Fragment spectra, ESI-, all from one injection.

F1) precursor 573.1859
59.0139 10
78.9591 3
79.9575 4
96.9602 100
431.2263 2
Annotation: Not annotated. Collision energy 27.5.

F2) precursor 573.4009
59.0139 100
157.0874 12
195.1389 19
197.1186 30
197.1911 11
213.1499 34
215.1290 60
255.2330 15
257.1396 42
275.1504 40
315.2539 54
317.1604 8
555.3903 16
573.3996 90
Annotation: Tentative composition C31H57O9-. Estimated probability 0.78. Collision energy 27.5.
Peak assignments: 59.0139 C2H3O2- | 157.0874 C8H13O3- | 195.1389 C12H19O2- | 197.1186 C11H17O3- | 197.1911 C13H25O- | 213.1499 C12H21O3- | 215.1290 C11H19O4- | 255.2330 C16H31O2- | 257.1396 C13H21O5- | 275.1504 C13H23O6- | 315.2539 C18H35O4- | 317.1604 C15H25O7- | 555.3903 C31H55O8- | 573.3996 C31H57O9- (precursor)

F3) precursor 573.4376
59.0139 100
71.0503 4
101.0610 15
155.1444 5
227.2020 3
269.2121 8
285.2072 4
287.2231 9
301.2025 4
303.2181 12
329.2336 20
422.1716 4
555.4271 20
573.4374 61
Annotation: C32H61O8-; most likely C32H62O8 as [M-H]-. No structure assigned. Estimated probability 0.93. Collision energy 27.5.
Peak assignments: 59.0139 C2H3O2- | 101.0610 C5H9O2- | 155.1444 C10H19O- | 269.2121 C16H29O3- | 287.2231 C16H31O4- | 301.2025 C16H29O5- | 303.2181 C16H31O5- | 329.2336 C18H33O5- | 555.4271 C32H59O7- | 573.4374 C32H61O8- (precursor)

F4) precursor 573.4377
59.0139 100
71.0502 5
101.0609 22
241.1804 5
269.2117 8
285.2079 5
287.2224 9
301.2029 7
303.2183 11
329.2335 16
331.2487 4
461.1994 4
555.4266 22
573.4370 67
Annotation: C32H61O8-; most likely C32H62O8 as [M-H]-. No structure assigned. Estimated probability 0.92. Collision energy 27.5.
Peak assignments: 59.0139 C2H3O2- | 71.0502 C4H7O- | 101.0609 C5H9O2- | 241.1804 C14H25O3- | 269.2117 C16H29O3- | 285.2079 C16H29O4- | 287.2224 C16H31O4- | 301.2029 C16H29O5- | 303.2183 C16H31O5- | 329.2335 C18H33O5- | 331.2487 C18H35O5- | 555.4266 C32H59O7- | 573.4370 C32H61O8- (precursor)

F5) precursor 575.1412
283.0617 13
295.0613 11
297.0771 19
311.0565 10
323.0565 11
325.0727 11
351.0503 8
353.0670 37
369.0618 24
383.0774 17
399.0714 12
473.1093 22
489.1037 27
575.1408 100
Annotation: C27H27O14-; most likely C27H28O14 as [M-H]-. No structure assigned. Estimated probability 0.99. Collision energy 27.5.
Peak assignments: 283.0617 C16H11O5- | 295.0613 C17H11O5- | 297.0771 C17H13O5- | 311.0565 C17H11O6- | 323.0565 C18H11O6- | 325.0727 C18H13O6- | 353.0670 C19H13O7- | 369.0618 C19H13O8- | 383.0774 C20H15O8- | 473.1093 C23H21O11- | 489.1037 C23H21O12- | 575.1408 C27H27O14- (precursor)
Candidates, with the chance of each: CC1OC(c2c(O)c(C3OC(CO)C(O)C(O)C3O)c3oc(-c4ccc(O)cc4)cc(=O)c3c2O)C(O)C(O)C1=O as [M-H]- (in silico) (8%) | Vicenin 2, O=c1cc(-c2ccc(O)cc2)oc2c(C3OC(CO)C(O)C(O)C3O)c(O)c(C3OC(CO)C(O)C(O)C3O)c(O)c12 as [M-H-H2O]- (3%) | none of these (89%)

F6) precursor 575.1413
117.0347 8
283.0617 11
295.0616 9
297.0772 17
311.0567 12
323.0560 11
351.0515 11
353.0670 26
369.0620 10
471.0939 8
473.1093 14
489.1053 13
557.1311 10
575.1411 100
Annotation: C27H27O14-; most likely C27H28O14 as [M-H]-. No structure assigned. Estimated probability 0.99. Collision energy 27.5.
Peak assignments: 117.0347 C8H5O- | 283.0617 C16H11O5- | 295.0616 C17H11O5- | 297.0772 C17H13O5- | 311.0567 C17H11O6- | 323.0560 C18H11O6- | 351.0515 C19H11O7- | 353.0670 C19H13O7- | 369.0620 C19H13O8- | 471.0939 C23H19O11- | 473.1093 C23H21O11- | 489.1053 C23H21O12- | 557.1311 C27H25O13- | 575.1411 C27H27O14- (precursor)
Candidates, with the chance of each: CC1OC(c2c(O)c(C3OC(CO)C(O)C(O)C3O)c3oc(-c4ccc(O)cc4)cc(=O)c3c2O)C(O)C(O)C1=O as [M-H]- (in silico) (8%) | Vicenin 2, O=c1cc(-c2ccc(O)cc2)oc2c(C3OC(CO)C(O)C(O)C3O)c(O)c(C3OC(CO)C(O)C(O)C3O)c(O)c12 as [M-H-H2O]- (3%) | none of these (89%)

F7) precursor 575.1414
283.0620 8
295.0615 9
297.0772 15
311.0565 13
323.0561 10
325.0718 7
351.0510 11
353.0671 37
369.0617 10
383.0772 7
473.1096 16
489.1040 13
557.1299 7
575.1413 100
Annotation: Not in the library, but it fragments like Schaftoside (O=c1cc(-c2ccc(O)cc2)oc2c(C3OCC(O)C(O)C3O)c(O)c(C3OC(CO)C(O)C(O)C3O)c(O)c12) offset by +12.0000 = +C. Formula C27H28O14, [M-H]-. The scaffold is a hypothesis. Collision energy 27.5.
Peak assignments: 283.0620 C16H11O5- | 295.0615 C17H11O5- | 297.0772 C17H13O5- | 311.0565 C17H11O6- | 323.0561 C18H11O6- | 325.0718 C18H13O6- | 351.0510 C19H11O7- | 353.0671 C19H13O7- | 383.0772 C20H15O8- | 473.1096 C23H21O11- | 575.1413 C27H27O14- (precursor)

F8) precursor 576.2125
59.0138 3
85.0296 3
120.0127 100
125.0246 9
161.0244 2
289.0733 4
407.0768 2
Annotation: No annotation. Collision energy 27.5.

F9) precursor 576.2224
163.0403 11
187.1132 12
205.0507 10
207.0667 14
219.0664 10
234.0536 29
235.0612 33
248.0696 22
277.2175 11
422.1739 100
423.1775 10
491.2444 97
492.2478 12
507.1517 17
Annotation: No annotation. Collision energy 27.5.

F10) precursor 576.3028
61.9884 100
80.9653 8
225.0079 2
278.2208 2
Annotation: No annotation. Collision energy 27.5.

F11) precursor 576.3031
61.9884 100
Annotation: Unassigned. Collision energy 27.5.

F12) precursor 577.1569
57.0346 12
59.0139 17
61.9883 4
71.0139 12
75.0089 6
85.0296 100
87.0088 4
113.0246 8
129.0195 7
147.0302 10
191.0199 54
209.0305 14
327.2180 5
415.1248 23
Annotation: C27H29O14-; most likely C27H30O14 as [M-H]-. No structure assigned. Estimated probability 0.98. Collision energy 27.5.
Peak assignments: 57.0346 C3H5O- | 59.0139 C2H3O2- | 71.0139 C3H3O2- | 75.0089 C2H3O3- | 85.0296 C4H5O2- | 87.0088 C3H3O3- | 113.0246 C5H5O3- | 129.0195 C5H5O4- | 147.0302 C5H7O5- | 191.0199 C6H7O7- | 209.0305 C6H9O8- | 415.1248 C18H23O11-

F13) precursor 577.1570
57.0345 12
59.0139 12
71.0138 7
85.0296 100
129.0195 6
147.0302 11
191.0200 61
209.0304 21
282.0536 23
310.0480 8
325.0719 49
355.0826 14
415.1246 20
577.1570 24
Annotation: C27H29O14-; most likely C27H30O14 as [M-H]-. No structure assigned. Class: Organooxygen compounds. Estimated probability 0.97. Collision energy 27.5.
Peak assignments: 57.0345 C3H5O- | 59.0139 C2H3O2- | 71.0138 C3H3O2- | 85.0296 C4H5O2- | 129.0195 C5H5O4- | 147.0302 C5H7O5- | 191.0200 C6H7O7- | 209.0304 C6H9O8- | 282.0536 C16H10O5-• | 325.0719 C18H13O6- | 355.0826 C19H15O7- | 415.1246 C18H23O11- | 577.1570 C27H29O14- (precursor)

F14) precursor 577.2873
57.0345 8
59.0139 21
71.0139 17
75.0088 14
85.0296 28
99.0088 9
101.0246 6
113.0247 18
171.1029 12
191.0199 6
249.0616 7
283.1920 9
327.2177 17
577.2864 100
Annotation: Composition C27H45O13-; not identified further. Estimated probability 1.00. Collision energy 27.5.
Peak assignments: 57.0345 C3H5O- | 59.0139 C2H3O2- | 71.0139 C3H3O2- | 75.0088 C2H3O3- | 85.0296 C4H5O2- | 99.0088 C4H3O3- | 101.0246 C4H5O3- | 113.0247 C5H5O3- | 171.1029 C9H15O3- | 191.0199 C6H7O7- | 249.0616 C9H13O8- | 283.1920 C16H27O4- | 327.2177 C18H31O5- | 577.2864 C27H45O13- (precursor)

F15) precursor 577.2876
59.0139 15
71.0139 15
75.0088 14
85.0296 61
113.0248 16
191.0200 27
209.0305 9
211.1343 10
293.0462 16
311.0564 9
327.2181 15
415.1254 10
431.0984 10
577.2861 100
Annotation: Composition C27H45O13-; not identified further. Estimated probability 1.00. Collision energy 27.5.
Peak assignments: 59.0139 C2H3O2- | 71.0139 C3H3O2- | 75.0088 C2H3O3- | 85.0296 C4H5O2- | 113.0248 C5H5O3- | 191.0200 C6H7O7- | 209.0305 C6H9O8- | 211.1343 C12H19O3- | 293.0462 C17H9O5- | 311.0564 C17H11O6- | 327.2181 C18H31O5- | 577.2861 C27H45O13- (precursor)

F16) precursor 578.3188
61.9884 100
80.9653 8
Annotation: Not annotated. Collision energy 27.5.

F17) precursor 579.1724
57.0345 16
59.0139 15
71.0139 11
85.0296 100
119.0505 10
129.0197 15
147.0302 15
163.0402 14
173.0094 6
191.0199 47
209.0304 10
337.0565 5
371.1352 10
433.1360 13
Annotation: Tentative composition C27H31O14-. Estimated probability 0.88. Collision energy 27.5.
Peak assignments: 57.0345 C3H5O- | 59.0139 C2H3O2- | 71.0139 C3H3O2- | 85.0296 C4H5O2- | 119.0505 C8H7O- | 129.0197 C5H5O4- | 147.0302 C5H7O5- | 163.0402 C9H7O3- | 173.0094 C6H5O6- | 191.0199 C6H7O7- | 209.0304 C6H9O8- | 337.0565 C15H13O9- | 371.1352 C17H23O9- | 433.1360 C18H25O12-

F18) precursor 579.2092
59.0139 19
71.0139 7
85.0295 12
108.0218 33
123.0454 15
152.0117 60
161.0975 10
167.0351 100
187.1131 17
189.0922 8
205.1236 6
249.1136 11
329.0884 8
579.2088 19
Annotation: Composition C28H35O13-; not identified further. Estimated probability 0.96. Collision energy 27.5.
Peak assignments: 59.0139 C2H3O2- | 71.0139 C3H3O2- | 85.0295 C4H5O2- | 108.0218 C6H4O2-• | 123.0454 C7H7O2- | 152.0117 C7H4O4-• | 161.0975 C11H13O- | 167.0351 C8H7O4- | 187.1131 C13H15O- | 189.0922 C12H13O2- | 205.1236 C13H17O2- | 249.1136 C14H17O4- | 329.0884 C14H17O9- | 579.2088 C28H35O13- (precursor)

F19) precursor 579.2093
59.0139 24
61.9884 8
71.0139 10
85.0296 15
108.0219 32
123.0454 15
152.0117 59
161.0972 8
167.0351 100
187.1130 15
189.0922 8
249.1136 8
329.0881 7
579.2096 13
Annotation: C28H35O13-; most likely C28H36O13 as [M-H]-. No structure assigned. Estimated probability 0.95. Collision energy 27.5.
Peak assignments: 59.0139 C2H3O2- | 71.0139 C3H3O2- | 85.0296 C4H5O2- | 108.0219 C6H4O2-• | 123.0454 C7H7O2- | 152.0117 C7H4O4-• | 161.0972 C11H13O- | 167.0351 C8H7O4- | 187.1130 C13H15O- | 189.0922 C12H13O2- | 249.1136 C14H17O4- | 329.0881 C14H17O9- | 579.2096 C28H35O13- (precursor)

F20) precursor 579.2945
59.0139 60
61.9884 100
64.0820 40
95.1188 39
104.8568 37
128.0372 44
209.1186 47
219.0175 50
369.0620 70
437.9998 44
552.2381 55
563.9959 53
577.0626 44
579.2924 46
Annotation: Unknown. Collision energy 27.5.

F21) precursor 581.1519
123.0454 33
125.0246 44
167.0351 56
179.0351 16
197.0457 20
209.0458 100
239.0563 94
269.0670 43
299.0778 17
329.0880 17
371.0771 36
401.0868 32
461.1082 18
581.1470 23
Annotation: C26H30O15, [M-H]-: O=C1CC(c2ccc(O)c(O)c2)Oc2c1c(OC1OC(CO)C(O)C(O)C1O)cc(O)c2C1OCC(O)C(O)C1O or an isomer (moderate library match). Collision energy 27.5.
Peak assignments: 167.0351 C8H7O4- | 179.0351 C9H7O4- | 197.0457 C9H9O5- | 209.0458 C10H9O5- | 239.0563 C11H11O6- | 269.0670 C12H13O7- | 299.0778 C13H15O8- | 329.0880 C14H17O9- | 371.0771 C19H15O8- | 581.1470 C26H29O15- (precursor)

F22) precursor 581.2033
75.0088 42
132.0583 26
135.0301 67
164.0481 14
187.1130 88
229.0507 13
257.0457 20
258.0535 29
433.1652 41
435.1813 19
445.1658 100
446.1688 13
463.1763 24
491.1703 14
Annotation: Formula only (level 4): C31H34O11, [M-H]-. Collision energy 27.5.
Peak assignments: 75.0088 C2H3O3- | 132.0583 C9H8O-• | 135.0301 C4H7O5- | 164.0481 C9H8O3-• | 187.1130 C13H15O- | 229.0507 C13H9O4- | 257.0457 C14H9O5- | 258.0535 C14H10O5-• | 433.1652 C26H25O6- | 435.1813 C26H27O6- | 445.1658 C27H25O6- | 463.1763 C27H27O7-

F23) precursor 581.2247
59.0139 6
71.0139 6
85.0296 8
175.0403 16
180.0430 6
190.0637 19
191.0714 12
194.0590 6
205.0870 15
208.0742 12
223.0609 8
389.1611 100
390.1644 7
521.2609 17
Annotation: Composition C28H37O13-; not identified further. Estimated probability 0.99. Collision energy 27.5.
Peak assignments: 59.0139 C2H3O2- | 71.0139 C3H3O2- | 85.0296 C4H5O2- | 175.0403 C10H7O3- | 190.0637 C11H10O3-• | 191.0714 C11H11O3- | 205.0870 C12H13O3- | 208.0742 C11H12O4-• | 223.0609 C11H11O5- | 389.1611 C21H25O7-

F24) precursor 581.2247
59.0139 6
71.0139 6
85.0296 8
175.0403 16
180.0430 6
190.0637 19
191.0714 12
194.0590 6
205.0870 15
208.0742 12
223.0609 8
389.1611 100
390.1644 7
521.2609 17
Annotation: Composition C28H37O13-; not identified further. Estimated probability 0.99. Collision energy 27.5.
Peak assignments: 59.0139 C2H3O2- | 71.0139 C3H3O2- | 85.0296 C4H5O2- | 175.0403 C10H7O3- | 190.0637 C11H10O3-• | 191.0714 C11H11O3- | 205.0870 C12H13O3- | 208.0742 C11H12O4-• | 223.0609 C11H11O5- | 389.1611 C21H25O7-

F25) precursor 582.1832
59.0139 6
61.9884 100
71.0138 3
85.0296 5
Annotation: Level 4: C26H32NO14-. Collision energy 27.5.
Peak assignments: 59.0139 C2H3O2- | 85.0296 C4H5O2-

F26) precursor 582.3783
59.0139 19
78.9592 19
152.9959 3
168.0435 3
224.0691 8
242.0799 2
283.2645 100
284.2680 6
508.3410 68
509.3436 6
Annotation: LPC 18:0, C26H54NO7P, [M+CH3COO]- (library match). Branching and the place of the chain on the backbone are not determined. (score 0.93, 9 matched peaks). Collision energy 27.5.
Peak assignments: 78.9592 O3P- | 152.9959 C3H6O5P- | 168.0435 C4H11NO4P- | 224.0691 C7H15NO5P- | 242.0799 C7H17NO6P- | 283.2645 C18H35O2- | 508.3410 C25H51NO7P-

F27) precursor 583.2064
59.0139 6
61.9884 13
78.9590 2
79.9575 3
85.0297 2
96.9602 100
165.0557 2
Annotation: No annotation. Collision energy 27.5.

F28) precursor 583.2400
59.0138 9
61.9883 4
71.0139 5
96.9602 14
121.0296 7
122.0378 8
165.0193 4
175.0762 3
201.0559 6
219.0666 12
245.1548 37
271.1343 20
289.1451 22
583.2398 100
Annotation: Tentative composition C28H39O13-. Estimated probability 0.89. Collision energy 27.5.
Peak assignments: 59.0138 C2H3O2- | 71.0139 C3H3O2- | 121.0296 C7H5O2- | 122.0378 C7H6O2-• | 165.0193 C8H5O4- | 175.0762 C11H11O2- | 201.0559 C12H9O3- | 219.0666 C12H11O4- | 245.1548 C16H21O2- | 271.1343 C17H19O3- | 289.1451 C17H21O4- | 583.2398 C28H39O13- (precursor)

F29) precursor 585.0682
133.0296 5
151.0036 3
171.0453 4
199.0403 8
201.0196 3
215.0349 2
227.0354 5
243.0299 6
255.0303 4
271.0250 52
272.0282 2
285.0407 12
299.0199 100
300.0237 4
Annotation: C30H17O13-; most likely C30H18O13 as [M-H]-. No structure assigned. Estimated probability 0.99. Collision energy 27.5.
Peak assignments: 133.0296 C8H5O2- | 199.0403 C12H7O3- | 227.0354 C13H7O4- | 243.0299 C13H7O5- | 285.0407 C15H9O6-

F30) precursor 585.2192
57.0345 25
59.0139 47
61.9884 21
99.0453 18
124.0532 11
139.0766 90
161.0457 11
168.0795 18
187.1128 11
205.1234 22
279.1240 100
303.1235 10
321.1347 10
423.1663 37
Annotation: Composition C27H37O14-; not identified further. Estimated probability 1.00. Collision energy 27.5.
Peak assignments: 57.0345 C3H5O- | 59.0139 C2H3O2- | 99.0453 C5H7O2- | 124.0532 C7H8O2-• | 139.0766 C8H11O2- | 161.0457 C6H9O5- | 168.0795 C9H12O3-• | 187.1128 C13H15O- | 205.1234 C13H17O2- | 279.1240 C15H19O5- | 303.1235 C17H19O5- | 321.1347 C17H21O6- | 423.1663 C21H27O9-

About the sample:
Source given for the study: Rhynchosia volubilis
MS platform: Q Exactive
Title: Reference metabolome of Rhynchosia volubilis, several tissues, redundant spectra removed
